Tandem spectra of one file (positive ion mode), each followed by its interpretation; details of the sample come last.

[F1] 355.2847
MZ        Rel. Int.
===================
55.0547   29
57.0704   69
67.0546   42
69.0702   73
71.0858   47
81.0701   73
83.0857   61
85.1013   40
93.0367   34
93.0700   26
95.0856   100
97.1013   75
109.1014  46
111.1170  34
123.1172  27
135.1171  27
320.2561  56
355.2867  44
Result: Composition C21H39O4+; not identified further. It comes off at 318 s.
Annotated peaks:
- 55.0547 = C4H7+
- 57.0704 = C4H9+
- 67.0546 = C5H7+
- 69.0702 = C5H9+
- 71.0858 = C5H11+
- 81.0701 = C6H9+
- 83.0857 = C6H11+
- 85.1013 = C6H13+
- 93.0700 = C7H9+
- 95.0856 = C7H11+
- 97.1013 = C7H13+
- 109.1014 = C8H13+
- 111.1170 = C8H15+
- 123.1172 = C9H15+
- 135.1171 = C10H15+
- 355.2867 = C21H39O4+ (precursor)

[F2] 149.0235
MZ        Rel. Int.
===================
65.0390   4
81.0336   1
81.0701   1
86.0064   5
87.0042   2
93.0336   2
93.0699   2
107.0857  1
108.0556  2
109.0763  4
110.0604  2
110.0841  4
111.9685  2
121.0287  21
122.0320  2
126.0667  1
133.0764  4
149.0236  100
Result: Composition C8H5O3+; not identified further. It comes off at 320 s.
Annotated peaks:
- 65.0390 = C5H5+ loss of C3O3
- 93.0336 = C6H5O+ loss of C2O2
- 121.0287 = C7H5O2+ loss of CO
- 149.0236 = C8H5O3+ (precursor)

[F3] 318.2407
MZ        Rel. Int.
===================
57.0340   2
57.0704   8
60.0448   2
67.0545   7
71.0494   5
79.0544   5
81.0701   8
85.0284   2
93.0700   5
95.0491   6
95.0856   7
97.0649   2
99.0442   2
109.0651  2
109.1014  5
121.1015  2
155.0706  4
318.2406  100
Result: Composition C18H33NNaO2+; not identified further. This ion alone may not settle the call. It comes off at 311 s.
Annotated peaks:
- 57.0340 = C3H5O+
- 57.0704 = C4H9+
- 60.0448 = C2H6NO+
- 67.0545 = C5H7+
- 71.0494 = C4H7O+
- 79.0544 = C6H7+
- 81.0701 = C6H9+
- 85.0284 = C4H5O2+
- 93.0700 = C7H9+
- 95.0491 = C6H7O+
- 95.0856 = C7H11+
- 97.0649 = C6H9O+
- 99.0442 = C5H7O2+
- 109.0651 = C7H9O+
- 109.1014 = C8H13+
- 121.1015 = C9H13+ loss of C9H20NNaO2
- 318.2406 = C18H33NNaO2+ (precursor)

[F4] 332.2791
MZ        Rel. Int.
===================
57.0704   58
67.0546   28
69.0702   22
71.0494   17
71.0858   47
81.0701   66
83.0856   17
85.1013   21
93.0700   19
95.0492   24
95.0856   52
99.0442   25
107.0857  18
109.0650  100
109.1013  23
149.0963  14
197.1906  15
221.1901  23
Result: Ion C18H38NO4+, likely [M+NH4]+ of C18H34O4; structure open. It comes off at 321 s.
Annotated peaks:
- 57.0704 = C4H9+
- 67.0546 = C5H7+
- 69.0702 = C5H9+
- 71.0494 = C4H7O+
- 71.0858 = C5H11+
- 81.0701 = C6H9+
- 83.0856 = C6H11+
- 85.1013 = C6H13+
- 93.0700 = C7H9+
- 95.0492 = C6H7O+
- 95.0856 = C7H11+
- 99.0442 = C5H7O2+
- 107.0857 = C8H11+
- 109.0650 = C7H9O+
- 109.1013 = C8H13+
- 149.0963 = C10H13O+ loss of C8H25NO3
- 197.1906 = C13H25O+ loss of C5H13NO3
- 221.1901 = C15H25O+ loss of C3H13NO3

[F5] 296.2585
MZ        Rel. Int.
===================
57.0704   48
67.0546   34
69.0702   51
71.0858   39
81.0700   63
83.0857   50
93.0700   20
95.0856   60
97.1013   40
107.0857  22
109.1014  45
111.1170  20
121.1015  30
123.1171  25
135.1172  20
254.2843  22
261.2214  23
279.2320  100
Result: Composition C18H34NO2+; not identified further. It comes off at 309 s.
Annotated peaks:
- 57.0704 = C4H9+
- 67.0546 = C5H7+
- 69.0702 = C5H9+
- 71.0858 = C5H11+
- 81.0700 = C6H9+
- 83.0857 = C6H11+
- 93.0700 = C7H9+
- 95.0856 = C7H11+
- 97.1013 = C7H13+ loss of C11H21NO2
- 107.0857 = C8H11+ loss of C10H23NO2
- 109.1014 = C8H13+ loss of C10H21NO2
- 111.1170 = C8H15+ loss of C10H19NO2
- 121.1015 = C9H13+ loss of C9H21NO2
- 123.1171 = C9H15+ loss of C9H19NO2
- 135.1172 = C10H15+ loss of C8H19NO2
- 261.2214 = C18H29O+ loss of H2O + NH3
- 279.2320 = C18H31O2+ loss of NH3

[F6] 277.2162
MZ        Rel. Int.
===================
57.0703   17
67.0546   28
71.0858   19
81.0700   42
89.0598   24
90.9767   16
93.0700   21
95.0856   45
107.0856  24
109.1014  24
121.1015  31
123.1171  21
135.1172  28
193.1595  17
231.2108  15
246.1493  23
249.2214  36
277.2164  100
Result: Composition C18H29O2+; not identified further. It comes off at 304 s.
Annotated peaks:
- 57.0703 = C4H9+
- 67.0546 = C5H7+
- 71.0858 = C5H11+
- 81.0700 = C6H9+ loss of C12H20O2
- 93.0700 = C7H9+ loss of C11H20O2
- 95.0856 = C7H11+ loss of C11H18O2
- 107.0856 = C8H11+ loss of C10H18O2
- 109.1014 = C8H13+ loss of C10H16O2
- 121.1015 = C9H13+ loss of C9H16O2
- 123.1171 = C9H15+ loss of C9H14O2
- 135.1172 = C10H15+ loss of C8H14O2
- 193.1595 = C13H21O+ loss of C5H8O
- 231.2108 = C17H27+ loss of CH2O2
- 249.2214 = C17H29O+ loss of CO
- 277.2164 = C18H29O2+ (precursor)

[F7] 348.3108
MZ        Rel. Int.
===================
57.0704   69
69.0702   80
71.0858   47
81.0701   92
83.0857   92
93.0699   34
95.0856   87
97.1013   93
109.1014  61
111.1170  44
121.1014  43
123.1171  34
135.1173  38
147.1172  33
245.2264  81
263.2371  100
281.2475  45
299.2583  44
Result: Ion C19H42NO4+, likely [M+NH4]+ of C19H38O4; structure open. Likely class: Fatty Acyls. It comes off at 321 s.
Candidates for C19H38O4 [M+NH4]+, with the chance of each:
- 0.23 9-hydroxy-10-methoxyoctadecanoic acid, CCCCCCCCC(OC)C(O)CCCCCCCC(=O)O
- 0.08 methyl 9,18-dihydroxyoctadecanoate, COC(=O)CCCCCCCC(O)CCCCCCCCCO
- 0.07 10-hydroxy-9-methoxyoctadecanoic acid, CCCCCCCCC(O)C(CCCCCCCC(=O)O)OC
- 0.04 methyl 10,18-dihydroxyoctadecanoate, COC(=O)CCCCCCCCC(O)CCCCCCCCO
- 0.58 something else
Annotated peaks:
- 57.0704 = C4H9+
- 69.0702 = C5H9+
- 71.0858 = C5H11+
- 81.0701 = C6H9+
- 83.0857 = C6H11+
- 93.0699 = C7H9+
- 95.0856 = C7H11+
- 97.1013 = C7H13+
- 109.1014 = C8H13+
- 111.1170 = C8H15+
- 121.1014 = C9H13+
- 123.1171 = C9H15+
- 135.1173 = C10H15+
- 147.1172 = C11H15+
- 245.2264 = C18H29+ loss of CH13NO4
- 263.2371 = C18H31O+ loss of CH11NO3
- 281.2475 = C18H33O2+ loss of CH9NO2
- 299.2583 = C18H35O3+ loss of CH7NO

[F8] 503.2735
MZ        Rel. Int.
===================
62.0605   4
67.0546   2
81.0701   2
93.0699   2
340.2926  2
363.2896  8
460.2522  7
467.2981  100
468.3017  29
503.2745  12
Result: Unknown. It comes off at 311 s.

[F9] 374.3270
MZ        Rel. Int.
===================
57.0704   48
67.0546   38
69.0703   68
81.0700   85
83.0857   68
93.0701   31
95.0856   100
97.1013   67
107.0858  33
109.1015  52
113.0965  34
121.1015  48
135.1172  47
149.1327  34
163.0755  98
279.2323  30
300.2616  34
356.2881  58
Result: Ion C21H44NO4+, likely [M+NH4]+ of C21H40O4; structure open. It comes off at 316 s.
Annotated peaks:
- 57.0704 = C4H9+
- 67.0546 = C5H7+
- 69.0703 = C5H9+
- 81.0700 = C6H9+
- 83.0857 = C6H11+
- 93.0701 = C7H9+
- 95.0856 = C7H11+
- 97.1013 = C7H13+
- 107.0858 = C8H11+
- 109.1015 = C8H13+
- 113.0965 = C7H13O+
- 121.1015 = C9H13+
- 135.1172 = C10H15+
- 149.1327 = C11H17+
- 279.2323 = C18H31O2+ loss of C3H13NO2

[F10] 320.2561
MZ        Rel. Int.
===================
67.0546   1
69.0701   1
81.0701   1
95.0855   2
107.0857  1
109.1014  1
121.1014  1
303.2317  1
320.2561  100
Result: Composition C18H35NNaO2+; not identified further. This ion alone may not settle the call. It comes off at 318 s.
Annotated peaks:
- 67.0546 = C5H7+
- 69.0701 = C5H9+
- 81.0701 = C6H9+
- 95.0855 = C7H11+
- 107.0857 = C8H11+
- 109.1014 = C8H13+
- 121.1014 = C9H13+ loss of C9H22NNaO2
- 320.2561 = C18H35NNaO2+ (precursor)

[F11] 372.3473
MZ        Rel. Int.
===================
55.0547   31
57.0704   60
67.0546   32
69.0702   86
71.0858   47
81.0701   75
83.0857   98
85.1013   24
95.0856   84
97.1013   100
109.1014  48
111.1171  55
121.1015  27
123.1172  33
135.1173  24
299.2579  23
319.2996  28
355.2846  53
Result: Composition C22H46NO3+; not identified further. It comes off at 319 s.
Annotated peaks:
- 55.0547 = C4H7+
- 57.0704 = C4H9+
- 67.0546 = C5H7+
- 69.0702 = C5H9+
- 71.0858 = C5H11+
- 81.0701 = C6H9+
- 83.0857 = C6H11+
- 85.1013 = C6H13+
- 95.0856 = C7H11+
- 97.1013 = C7H13+
- 109.1014 = C8H13+
- 111.1171 = C8H15+
- 121.1015 = C9H13+
- 123.1172 = C9H15+
- 135.1173 = C10H15+
- 299.2579 = C18H35O3+ loss of C4H11N
- 319.2996 = C22H39O+ loss of 2 H2O + NH3

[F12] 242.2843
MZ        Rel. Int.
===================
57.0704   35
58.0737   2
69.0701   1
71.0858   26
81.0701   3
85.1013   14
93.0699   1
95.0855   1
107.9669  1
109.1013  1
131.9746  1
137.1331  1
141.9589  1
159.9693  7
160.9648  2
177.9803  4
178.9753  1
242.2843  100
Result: Composition C16H36N+; not identified further. Likely class: Organonitrogen compounds. It comes off at 320 s.
Annotated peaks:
- 57.0704 = C4H9+ loss of C12H27N
- 71.0858 = C5H11+ loss of C11H25N
- 85.1013 = C6H13+ loss of C10H23N
- 242.2843 = C16H36N+ (precursor)

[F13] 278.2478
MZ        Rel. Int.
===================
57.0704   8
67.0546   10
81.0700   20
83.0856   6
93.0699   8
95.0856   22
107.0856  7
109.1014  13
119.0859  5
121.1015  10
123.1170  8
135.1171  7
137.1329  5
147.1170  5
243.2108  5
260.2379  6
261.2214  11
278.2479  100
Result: Composition C18H32NO+; not identified further. It comes off at 309 s.
Annotated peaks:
- 57.0704 = C4H9+
- 67.0546 = C5H7+
- 81.0700 = C6H9+ loss of C12H23NO
- 83.0856 = C6H11+ loss of C12H21NO
- 93.0699 = C7H9+ loss of C11H23NO
- 95.0856 = C7H11+ loss of C11H21NO
- 107.0856 = C8H11+ loss of C10H21NO
- 109.1014 = C8H13+ loss of C10H19NO
- 119.0859 = C9H11+ loss of C9H21NO
- 121.1015 = C9H13+ loss of C9H19NO
- 123.1170 = C9H15+ loss of C9H17NO
- 135.1171 = C10H15+ loss of C8H17NO
- 137.1329 = C10H17+ loss of C8H15NO
- 147.1170 = C11H15+ loss of C7H17NO
- 243.2108 = C18H27+ loss of H2O + NH3
- 260.2379 = C18H30N+ loss of H2O
- 261.2214 = C18H29O+ loss of NH3
- 278.2479 = C18H32NO+ (precursor)

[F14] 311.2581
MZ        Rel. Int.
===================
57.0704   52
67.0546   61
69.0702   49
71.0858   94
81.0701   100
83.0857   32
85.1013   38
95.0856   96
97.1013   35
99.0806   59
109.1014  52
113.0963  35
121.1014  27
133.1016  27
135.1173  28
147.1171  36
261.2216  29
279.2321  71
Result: Composition C19H35O3+; not identified further. It comes off at 314 s.
Annotated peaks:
- 57.0704 = C4H9+
- 67.0546 = C5H7+
- 69.0702 = C5H9+
- 71.0858 = C5H11+
- 81.0701 = C6H9+
- 83.0857 = C6H11+
- 85.1013 = C6H13+
- 95.0856 = C7H11+
- 97.1013 = C7H13+
- 99.0806 = C6H11O+
- 109.1014 = C8H13+
- 113.0963 = C7H13O+ loss of C12H22O2
- 121.1014 = C9H13+ loss of C10H22O3
- 133.1016 = C10H13+ loss of C9H22O3
- 135.1173 = C10H15+ loss of C9H20O3
- 147.1171 = C11H15+ loss of C8H20O3
- 261.2216 = C18H29O+ loss of CH6O2
- 279.2321 = C18H31O2+ loss of CH4O

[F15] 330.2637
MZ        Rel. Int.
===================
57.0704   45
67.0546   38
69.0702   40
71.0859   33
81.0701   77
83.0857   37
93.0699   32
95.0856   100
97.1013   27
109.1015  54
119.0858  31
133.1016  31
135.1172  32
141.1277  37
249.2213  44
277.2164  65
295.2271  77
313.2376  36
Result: Ion C18H36NO4+, likely [M+NH4]+ of C18H32O4; structure open. It comes off at 309 s.
Annotated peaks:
- 57.0704 = C4H9+
- 67.0546 = C5H7+
- 69.0702 = C5H9+
- 71.0859 = C5H11+
- 81.0701 = C6H9+
- 83.0857 = C6H11+
- 93.0699 = C7H9+
- 95.0856 = C7H11+
- 97.1013 = C7H13+
- 109.1015 = C8H13+
- 119.0858 = C9H11+
- 133.1016 = C10H13+ loss of C8H23NO4
- 135.1172 = C10H15+ loss of C8H21NO4
- 141.1277 = C9H17O+ loss of C9H19NO3
- 249.2213 = C17H29O+ loss of CH7NO3
- 277.2164 = C18H29O2+ loss of 2 H2O + NH3
- 295.2271 = C18H31O3+ loss of H2O + NH3
- 313.2376 = C18H33O4+ loss of NH3

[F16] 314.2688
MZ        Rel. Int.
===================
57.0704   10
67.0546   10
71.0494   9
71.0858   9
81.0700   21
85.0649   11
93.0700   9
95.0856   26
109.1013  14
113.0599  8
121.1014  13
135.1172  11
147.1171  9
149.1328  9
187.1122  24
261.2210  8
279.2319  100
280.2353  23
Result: Ion C18H36NO3+, likely [M+NH4]+ of C18H32O3; structure open. It comes off at 308 s.
Annotated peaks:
- 57.0704 = C4H9+
- 67.0546 = C5H7+
- 71.0494 = C4H7O+
- 71.0858 = C5H11+
- 81.0700 = C6H9+
- 85.0649 = C5H9O+
- 93.0700 = C7H9+
- 95.0856 = C7H11+
- 109.1013 = C8H13+
- 113.0599 = C6H9O2+
- 121.1014 = C9H13+ loss of C9H23NO3
- 135.1172 = C10H15+ loss of C8H21NO3
- 147.1171 = C11H15+ loss of C7H21NO3
- 149.1328 = C11H17+ loss of C7H19NO3
- 261.2210 = C18H29O+ loss of 2 H2O + NH3
- 279.2319 = C18H31O2+ loss of H2O + NH3

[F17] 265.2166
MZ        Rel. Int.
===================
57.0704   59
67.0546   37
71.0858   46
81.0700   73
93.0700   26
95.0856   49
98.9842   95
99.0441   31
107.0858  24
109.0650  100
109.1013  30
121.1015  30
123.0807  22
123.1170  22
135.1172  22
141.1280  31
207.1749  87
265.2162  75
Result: Composition C17H29O2+; not identified further. It comes off at 312 s.
Annotated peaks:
- 57.0704 = C4H9+
- 67.0546 = C5H7+ loss of C12H22O2
- 71.0858 = C5H11+ loss of C12H18O2
- 81.0700 = C6H9+ loss of C11H20O2
- 93.0700 = C7H9+ loss of C10H20O2
- 95.0856 = C7H11+ loss of C10H18O2
- 99.0441 = C5H7O2+ loss of C12H22
- 107.0858 = C8H11+ loss of C9H18O2
- 109.0650 = C7H9O+ loss of C10H20O
- 109.1013 = C8H13+ loss of C9H16O2
- 121.1015 = C9H13+ loss of C8H16O2
- 123.0807 = C8H11O+ loss of C9H18O
- 123.1170 = C9H15+ loss of C8H14O2
- 135.1172 = C10H15+ loss of C7H14O2
- 141.1280 = C9H17O+ loss of C8H12O
- 207.1749 = C14H23O+ loss of C3H6O
- 265.2162 = C17H29O2+ (precursor)

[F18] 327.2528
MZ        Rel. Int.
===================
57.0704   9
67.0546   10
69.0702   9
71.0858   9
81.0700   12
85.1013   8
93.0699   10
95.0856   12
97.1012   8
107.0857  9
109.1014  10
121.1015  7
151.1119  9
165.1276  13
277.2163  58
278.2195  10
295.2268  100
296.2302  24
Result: Ion C19H35O4+, likely [M+H]+ of C19H34O4; structure open. Likely class: Fatty Acyls. It comes off at 322 s.
Candidates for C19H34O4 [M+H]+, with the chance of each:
- 0.22 methyl 9,12-dioxooctadecanoate, CCCCCCC(=O)CCC(=O)CCCCCCCC(=O)OC
- 0.03 methyl 8,11-dioxooctadecanoate, CCCCCCCC(=O)CCC(=O)CCCCCCC(=O)OC
- 0.75 something else
Annotated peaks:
- 57.0704 = C4H9+
- 67.0546 = C5H7+
- 69.0702 = C5H9+
- 71.0858 = C5H11+
- 81.0700 = C6H9+
- 85.1013 = C6H13+
- 93.0699 = C7H9+
- 95.0856 = C7H11+
- 97.1012 = C7H13+
- 107.0857 = C8H11+
- 109.1014 = C8H13+
- 121.1015 = C9H13+
- 151.1119 = C10H15O+ loss of C9H20O3
- 165.1276 = C11H17O+ loss of C8H18O3
- 277.2163 = C18H29O2+ loss of CH6O2
- 295.2268 = C18H31O3+ loss of CH4O

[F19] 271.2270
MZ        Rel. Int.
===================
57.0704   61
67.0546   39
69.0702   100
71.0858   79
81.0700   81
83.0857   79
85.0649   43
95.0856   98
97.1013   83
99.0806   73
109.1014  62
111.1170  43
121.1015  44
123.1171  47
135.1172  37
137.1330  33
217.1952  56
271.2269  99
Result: Composition C16H31O3+; not identified further. It comes off at 312 s.
Annotated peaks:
- 57.0704 = C4H9+
- 67.0546 = C5H7+
- 69.0702 = C5H9+
- 71.0858 = C5H11+
- 81.0700 = C6H9+ loss of C10H22O3
- 83.0857 = C6H11+ loss of C10H20O3
- 85.0649 = C5H9O+ loss of C11H22O2
- 95.0856 = C7H11+ loss of C9H20O3
- 97.1013 = C7H13+ loss of C9H18O3
- 99.0806 = C6H11O+ loss of C10H20O2
- 109.1014 = C8H13+ loss of C8H18O3
- 111.1170 = C8H15+ loss of C8H16O3
- 121.1015 = C9H13+ loss of C7H18O3
- 123.1171 = C9H15+ loss of C7H16O3
- 135.1172 = C10H15+ loss of C6H16O3
- 137.1330 = C10H17+ loss of C6H14O3
- 217.1952 = C16H25+ loss of 3 H2O
- 271.2269 = C16H31O3+ (precursor)

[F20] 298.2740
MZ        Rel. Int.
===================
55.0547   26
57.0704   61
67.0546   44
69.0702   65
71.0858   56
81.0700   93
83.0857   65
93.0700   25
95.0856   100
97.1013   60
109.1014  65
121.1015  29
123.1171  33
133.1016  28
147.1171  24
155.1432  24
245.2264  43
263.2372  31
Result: Composition C18H36NO2+; not identified further. It comes off at 318 s.
Annotated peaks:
- 55.0547 = C4H7+
- 57.0704 = C4H9+
- 67.0546 = C5H7+
- 69.0702 = C5H9+
- 71.0858 = C5H11+
- 81.0700 = C6H9+
- 83.0857 = C6H11+
- 93.0700 = C7H9+
- 95.0856 = C7H11+
- 97.1013 = C7H13+
- 109.1014 = C8H13+ loss of C10H23NO2
- 121.1015 = C9H13+ loss of C9H23NO2
- 123.1171 = C9H15+ loss of C9H21NO2
- 133.1016 = C10H13+ loss of C8H23NO2
- 147.1171 = C11H15+ loss of C7H21NO2
- 155.1432 = C10H19O+ loss of C8H17NO
- 245.2264 = C18H29+ loss of 2 H2O + NH3
- 263.2372 = C18H31O+ loss of H2O + NH3

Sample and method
Organism or sample type: Mus musculus
MS platform: Q Exactive
Material: blood plasma
Time: 10 weeks
Study: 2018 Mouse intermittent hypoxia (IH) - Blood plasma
